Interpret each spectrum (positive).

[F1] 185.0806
{"peak_list": {"81.0709": [10, "C6H9+"],"83.0860": [26, "C6H11+"],"85.0290": [26, "C4H5O2+"],"85.0658": [5, "C5H9O+"],"88.0221": 29,"93.0711": 5,"95.0498": 4,"95.0868": 6,"97.0658": [4, "C6H9O+ (loss of C3H4O3)"],"97.1025": 16,"107.0869": 6,"111.0817": 4,"111.1180": 4,"114.0564": 16,"125.0597": [40, "C7H9O2+ (loss of C2H4O2)"],"126.0560": 4,"130.1240": 4,"139.0393": 4,"149.1336": 4,"153.0198": 5,"153.0546": [100, "C8H9O3+ (loss of CH4O)"],"154.0625": [29, "C8H10O3+•"],"155.0350": 4,"157.0518": 4,"163.1164": 3,"170.0573": [54, "C8H10O4+•"],"171.0614": 9,"185.0806": [41, "C9H13O4+ precursor"]}}
Assignment: C9H13O4+; most likely C9H12O4 as [M+H]+. No structure assigned. Class: Phenols. Eluted at 0.2 min.

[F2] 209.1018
{"peak_list": {"77.0609": 9,"86.9737": 14,"87.0446": [94, "C4H7O2+"],"89.0602": [36, "C4H9O2+"],"91.0547": [34, "C7H7+"],"95.0496": [12, "C6H7O+"],"99.0444": [13, "C5H7O2+"],"103.0393": [100, "C4H7O3+"],"103.0759": [17, "C5H11O2+"],"113.9641": 11,"121.0286": [12, "C7H5O2+ (loss of CH12O4)"],"121.0648": 16,"123.0441": [9, "C7H7O2+ (loss of CH10O4)"],"137.0597": [12, "C8H9O2+ (loss of H8O4)"],"142.9811": 12,"143.9975": 29,"148.9768": 10,"149.0597": 35,"162.0080": 9,"163.0965": [45, "C7H15O4+ (loss of CH2O2)"],"166.0150": 15,"167.0700": 64,"177.0544": 25,"181.0853": 18,"183.0130": 16,"192.0669": 9,"192.1044": 14,"203.9389": 13}}
Assignment: Ion formula C8H17O6+; adduct and structure open. Eluted at 0.5 min.

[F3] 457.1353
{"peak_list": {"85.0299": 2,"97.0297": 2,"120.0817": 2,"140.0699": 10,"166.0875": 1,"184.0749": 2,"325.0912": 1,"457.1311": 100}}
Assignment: Not annotated. Eluted at 0.6 min.

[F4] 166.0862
{"peak_list": {"84.9602": 2,"103.0545": 4,"107.0494": 2,"120.0809": [100, "C8H10N+ (loss of CH2O2)"],"121.0843": 11,"131.0491": 3,"149.0596": 2,"166.0861": [5, "C9H12NO2+ precursor"]}}
Assignment: Ion formula C9H12NO2+; adduct and structure open. Class: Carboxylic acids and derivatives. Eluted at 0.6 min.

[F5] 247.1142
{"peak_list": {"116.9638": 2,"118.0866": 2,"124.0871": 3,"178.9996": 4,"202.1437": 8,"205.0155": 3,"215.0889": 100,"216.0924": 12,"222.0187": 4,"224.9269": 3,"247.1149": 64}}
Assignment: Unknown. Eluted at 0.6 min.

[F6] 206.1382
{"peak_list": {"76.0763": [100, "C3H10NO+"],"81.0712": 6,"83.0505": 5,"85.0662": 6,"86.0613": 4,"87.0454": 5,"91.0547": 17,"95.0498": [10, "C6H7O+"],"97.0659": 4,"101.0600": 7,"102.0553": [28, "C4H8NO2+"],"103.0757": [7, "C5H11O2+"],"107.0507": 5,"124.0406": 6,"125.0599": 8,"137.0235": 7,"146.0616": 5,"147.0820": 5,"149.0617": 5,"161.0137": 4,"161.0600": 4,"162.0930": 4,"170.1175": [17, "C9H16NO2+ (loss of 2 H2O)"],"171.0651": 11,"184.9693": 10,"188.1281": [45, "C9H18NO3+ (loss of H2O)"],"189.1335": 6,"206.1382": [96, "C9H20NO4+ precursor"]}}
Assignment: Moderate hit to Dexpanthenol, CC(C)(CO)C(O)C(=O)NCCCO; C9H19NO4 as [M+H]+. The formula is firmer than the structure. Belongs to Fatty Acyls. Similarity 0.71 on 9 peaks. Eluted at 0.7 min.

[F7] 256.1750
{"peak_list": {"89.0602": [100, "C4H9O2+"],"90.0635": 5,"107.0705": 3,"133.0860": 68,"134.0893": 5,"140.0682": 9,"151.0964": [7, "C6H15O4+"],"177.1120": [11, "C8H17O4+ (loss of C2H9NO2)"],"195.1226": [4, "C8H19O5+ (loss of C2H7NO)"],"239.1487": [82, "C10H23O6+ (loss of NH3)"],"240.1521": 12}}
Assignment: [M+NH4]+ of C10H22O6: pentaethylene glycol, OCCOCCOCCOCCOCCO. Class: Organooxygen compounds. Eluted at 0.9 min.
Possible structures for C10H22O6 [M+NH4]+ (probability): pentaethylene glycol, OCCOCCOCCOCCOCCO 0.91; not listed 0.09

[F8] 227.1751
{"peak_list": {"79.0547": [1, "C6H7+"],"96.0812": [17, "C6H10N+"],"97.0651": 1,"97.0845": 1,"113.1075": [4, "C6H13N2+"],"114.0915": [14, "C6H12NO+"],"115.0755": [1, "C6H11O2+"],"115.0948": 1,"167.0700": 2,"209.1646": [21, "C12H21N2O+ (loss of H2O)"],"210.1679": 4,"227.1751": [100, "C12H23N2O2+ precursor"]}}
Assignment: Ion formula C12H23N2O2+; adduct and structure open. Eluted at 0.9 min.

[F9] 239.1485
{"peak_list": {"89.0602": [100, "C4H9O2+"],"90.0634": 5,"107.0705": 3,"133.0859": 45,"134.0892": 4,"151.0964": 4,"177.1120": [5, "C8H17O4+ (loss of C2H6O2)"],"195.1225": [6, "C8H19O5+ (loss of C2H4O)"],"239.1485": [10, "C10H23O6+ precursor"]}}
Assignment: Ion formula C10H23O6+; adduct and structure open. Class: Organooxygen compounds. May be an in-source fragment. Eluted at 0.9 min.

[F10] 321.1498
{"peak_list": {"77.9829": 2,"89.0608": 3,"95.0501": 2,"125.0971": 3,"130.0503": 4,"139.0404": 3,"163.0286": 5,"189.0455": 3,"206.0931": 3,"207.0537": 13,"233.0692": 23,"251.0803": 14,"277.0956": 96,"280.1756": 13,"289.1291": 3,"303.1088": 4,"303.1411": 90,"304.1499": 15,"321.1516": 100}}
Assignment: No annotation. Eluted at 1.0 min.

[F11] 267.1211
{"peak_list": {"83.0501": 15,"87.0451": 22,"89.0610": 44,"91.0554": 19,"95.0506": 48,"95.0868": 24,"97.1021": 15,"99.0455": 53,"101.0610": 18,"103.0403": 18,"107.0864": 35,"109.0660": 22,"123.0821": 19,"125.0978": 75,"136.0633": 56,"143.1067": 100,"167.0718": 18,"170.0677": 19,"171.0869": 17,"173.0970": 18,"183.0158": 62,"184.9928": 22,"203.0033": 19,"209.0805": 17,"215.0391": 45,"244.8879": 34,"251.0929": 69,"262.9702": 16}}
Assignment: No annotation. Eluted at 1.0 min.

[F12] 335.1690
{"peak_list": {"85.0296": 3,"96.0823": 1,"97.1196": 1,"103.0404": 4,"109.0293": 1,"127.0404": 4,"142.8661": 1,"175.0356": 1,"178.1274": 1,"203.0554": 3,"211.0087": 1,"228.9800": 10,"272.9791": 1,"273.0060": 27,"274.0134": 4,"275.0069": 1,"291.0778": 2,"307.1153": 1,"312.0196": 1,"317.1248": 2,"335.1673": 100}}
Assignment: Unknown. Eluted at 1.1 min.

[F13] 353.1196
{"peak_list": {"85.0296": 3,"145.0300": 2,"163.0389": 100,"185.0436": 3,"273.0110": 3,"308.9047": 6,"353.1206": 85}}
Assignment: Not annotated. Eluted at 1.1 min.

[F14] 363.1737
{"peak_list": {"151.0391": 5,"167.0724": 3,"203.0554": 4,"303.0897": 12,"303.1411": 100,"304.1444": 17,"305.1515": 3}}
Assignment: Not annotated. Eluted at 1.1 min.

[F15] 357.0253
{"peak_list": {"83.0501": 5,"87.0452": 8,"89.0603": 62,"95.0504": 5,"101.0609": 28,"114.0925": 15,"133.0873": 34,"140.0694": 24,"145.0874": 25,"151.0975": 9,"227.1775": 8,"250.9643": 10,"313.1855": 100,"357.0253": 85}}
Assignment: Unassigned. Eluted at 1.3 min.

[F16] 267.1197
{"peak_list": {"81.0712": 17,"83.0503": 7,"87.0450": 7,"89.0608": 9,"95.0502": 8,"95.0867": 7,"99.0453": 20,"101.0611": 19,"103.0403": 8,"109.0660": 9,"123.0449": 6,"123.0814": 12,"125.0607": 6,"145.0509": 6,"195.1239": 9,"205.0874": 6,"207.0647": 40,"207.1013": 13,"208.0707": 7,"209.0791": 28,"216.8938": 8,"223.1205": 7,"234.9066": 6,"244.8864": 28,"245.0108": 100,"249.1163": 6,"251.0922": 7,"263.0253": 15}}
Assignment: Not annotated. Eluted at 1.3 min.

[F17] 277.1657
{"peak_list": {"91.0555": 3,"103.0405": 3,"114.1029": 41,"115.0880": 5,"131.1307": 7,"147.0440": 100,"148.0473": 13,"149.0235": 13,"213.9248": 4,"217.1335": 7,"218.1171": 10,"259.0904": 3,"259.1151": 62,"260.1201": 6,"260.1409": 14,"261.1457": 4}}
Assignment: No confident match or formula. Eluted at 1.3 min.

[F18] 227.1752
{"peak_list": {"83.0861": [5, "C6H11+"],"100.1125": [100, "C6H14N+"],"101.1157": 8,"123.0806": [7, "C8H11O+"],"165.0909": 6,"209.1648": [30, "C12H21N2O+ (loss of H2O)"],"210.1680": 5,"227.1753": [59, "C12H23N2O2+ precursor"]}}
Assignment: Ion formula C12H23N2O2+; adduct and structure open. Eluted at 1.4 min.

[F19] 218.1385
{"peak_list": {"81.0712": 3,"85.0661": 4,"87.0446": [24, "C4H7O2+"],"91.0556": 4,"95.0502": 3,"95.0868": 4,"97.0660": 3,"99.0445": [21, "C5H7O2+"],"111.0818": 3,"119.0870": 3,"123.0806": [8, "C8H11O+ (loss of C2H9NO3)"],"125.0598": [5, "C7H9O2+ (loss of C3H11NO2)"],"127.0756": [5, "C7H11O2+ (loss of C3H9NO2)"],"137.0961": [5, "C9H13O+ (loss of CH7NO3)"],"141.0925": 3,"155.1064": [14, "C9H15O2+ (loss of CH5NO2)"],"165.0910": [19, "C10H13O2+ (loss of 2 H2O + NH3)"],"166.0956": 2,"167.1088": 3,"183.0789": 3,"183.1015": [100, "C10H15O3+ (loss of H2O + NH3)"],"184.1046": 12,"190.9559": 4,"194.9436": 23,"195.9458": 4,"196.9419": 3,"200.1300": 2,"212.9557": 2}}
Assignment: C10H20NO4+; most likely C10H16O4 as [M+NH4]+. No structure assigned. Eluted at 1.4 min.
Possible structures for C10H16O4 [M+NH4]+ (probability): 6,9-dioxo-decanoic acid, CC(=O)CCC(=O)CCCCC(=O)O 0.17; not listed 0.83

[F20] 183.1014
{"peak_list": {"81.0704": [16, "C6H9+"],"85.0653": [11, "C5H9O+ (loss of C5H6O2)"],"93.0703": [32, "C7H9+ (loss of C3H6O3)"],"95.0496": [10, "C6H7O+ (loss of C4H8O2)"],"95.0859": [37, "C7H11+ (loss of C3H4O3)"],"97.0652": [33, "C6H9O+ (loss of C4H6O2)"],"99.0444": [58, "C5H7O2+ (loss of C5H8O)"],"107.0858": [7, "C8H11+ (loss of C2H4O3)"],"109.0650": [14, "C7H9O+ (loss of C3H6O2)"],"109.1014": [16, "C8H13+ (loss of C2H2O3)"],"113.9639": 60,"119.0857": [19, "C9H11+ (loss of CH2O2 + H2O)"],"123.0806": [73, "C8H11O+ (loss of C2H4O2)"],"124.0840": 7,"125.0598": [100, "C7H9O2+ (loss of C3H6O)"],"126.0631": 9,"127.0754": [11, "C7H11O2+ (loss of C3H4O)"],"131.9743": 30,"137.0961": [54, "C9H13O+ (loss of CH2O2)"],"141.0909": [11, "C8H13O2+ (loss of C2H2O)"],"141.9586": 11,"147.0803": [22, "C10H11O+ (loss of 2 H2O)"],"155.1065": [28, "C9H15O2+ (loss of CO)"],"159.9690": 17,"165.0909": [83, "C10H13O2+ (loss of H2O)"],"166.0956": 12,"167.1067": 8,"183.1013": [55, "C10H15O3+ precursor"]}}
Assignment: Ion formula C10H15O3+; adduct and structure open. Eluted at 1.4 min.

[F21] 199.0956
{"peak_list": {"81.0704": [7, "C6H9+"],"91.0547": [7, "C7H7+"],"93.0703": [17, "C7H9+"],"95.0496": [20, "C6H7O+"],"95.0861": [7, "C7H11+"],"97.0652": [6, "C6H9O+"],"99.0445": [20, "C5H7O2+"],"102.0917": 20,"111.0807": [5, "C7H11O+ (loss of C3H4O3)"],"121.0649": [19, "C8H9O+ (loss of C2H6O3)"],"128.9508": 12,"135.0804": [9, "C9H11O+ (loss of CH2O2 + H2O)"],"137.1324": 15,"139.0753": [8, "C8H11O2+ (loss of C2H4O2)"],"140.0468": [13, "C7H8O3+•"],"141.0911": [6, "C8H13O2+ (loss of C2H2O2)"],"146.9613": 9,"149.0598": [6, "C9H9O2+ (loss of CH6O2)"],"153.0907": [7, "C9H13O2+ (loss of CH2O2)"],"155.0703": [7, "C8H11O3+ (loss of C2H4O)"],"155.1065": [6, "C9H15O2+ (loss of CO2)"],"163.0753": [7, "C10H11O2+ (loss of 2 H2O)"],"165.0911": 6,"166.0624": [11, "C9H10O3+•"],"181.0858": [100, "C10H13O3+ (loss of H2O)"],"182.0897": 13,"183.1018": 10,"199.0947": [17, "C10H15O4+ precursor"]}}
Assignment: C10H15O4+; most likely C10H14O4 as [M+H]+. No structure assigned. Eluted at 1.5 min.

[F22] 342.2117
{"peak_list": {"81.0347": 7,"87.0446": [100, "C4H7O2+"],"89.0603": [54, "C4H9O2+"],"103.0393": [63, "C4H7O3+"],"131.0703": [21, "C6H11O3+"],"133.0859": 34,"140.0679": 15,"147.0672": 9,"163.0980": 6,"175.0964": [53, "C8H15O4+"],"177.1143": [16, "C11H15NO+•"],"181.0495": [84, "C9H9O4+"],"182.0526": 9,"191.0942": 9,"214.9434": 8,"250.9763": 11,"251.1526": 7,"263.1493": [25, "C12H23O6+ (loss of C2H9NO2)"],"268.9922": 6,"269.1594": [11, "C11H25O7+ (loss of C3H7NO)"],"271.0022": 19,"279.1432": [14, "C12H23O7+ (loss of C2H9NO)"],"283.1751": [18, "C12H27O7+ (loss of C2H5NO)"],"297.1543": [67, "C12H25O8+ (loss of C2H7N)"],"298.1582": 13,"325.0916": 10,"326.2215": 6,"342.2136": [13, "C14H32NO8+ precursor"]}}
Assignment: C14H32NO8+; most likely C14H28O8 as [M+NH4]+. No structure assigned. Eluted at 1.5 min.

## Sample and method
Species: Homo sapiens
Mass spectrometer: Q Exactive
Preparation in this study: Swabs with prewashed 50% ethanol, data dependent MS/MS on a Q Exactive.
Extract: 50% ethanol swab
Material: skin or object surface swab
Data set: MS Group 4 Person 4.1 through 4.4
